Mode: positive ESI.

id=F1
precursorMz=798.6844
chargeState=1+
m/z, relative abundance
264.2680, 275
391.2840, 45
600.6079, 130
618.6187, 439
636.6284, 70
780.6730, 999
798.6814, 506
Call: Composition C47H92NO8+; not identified further. Class: Sphingolipids. Confidence 1.00. It comes off at 491 s.
Peaks: 264.2680 = C18H34N+; 391.2840 = C24H39O4+; 600.6079 = C41H78NO+; 618.6187 = C41H80NO2+; 636.6284 = C41H82NO3+; 780.6730 = C47H90NO7+ (H2O lost); 798.6814 = C47H92NO8+ precursor

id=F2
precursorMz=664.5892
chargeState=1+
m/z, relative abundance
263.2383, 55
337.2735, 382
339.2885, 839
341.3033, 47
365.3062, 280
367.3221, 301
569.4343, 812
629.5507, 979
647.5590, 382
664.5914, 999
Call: Level 3: DG 38:3 | C41H74O5 | [M+NH4]+. Sum composition; the individual chains are not resolved. It comes off at 495 s.
Peaks: 263.2383 = C18H31O+; 337.2735 = C21H37O3+; 339.2885 = C21H39O3+; 341.3033 = C21H41O3+; 365.3062 = C23H41O3+; 367.3221 = C23H43O3+; 629.5507 = C41H73O4+ (H2O + NH3 lost); 647.5590 = C41H75O5+ (NH3 lost); 664.5914 = C41H78NO5+ precursor

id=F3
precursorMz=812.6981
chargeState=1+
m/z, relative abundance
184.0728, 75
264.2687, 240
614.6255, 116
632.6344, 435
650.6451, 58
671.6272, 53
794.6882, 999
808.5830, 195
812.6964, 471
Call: C48H94NO8+; most likely C48H93NO8 as [M+H]+. No structure assigned. Class: Sphingolipids. Confidence 1.00. It comes off at 506 s.
Peaks: 264.2687 = C18H34N+; 614.6255 = C42H80NO+; 632.6344 = C42H82NO2+; 650.6451 = C42H84NO3+; 794.6882 = C48H92NO7+ (H2O lost); 812.6964 = C48H94NO8+ precursor

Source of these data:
Run type: pooled QC
Project: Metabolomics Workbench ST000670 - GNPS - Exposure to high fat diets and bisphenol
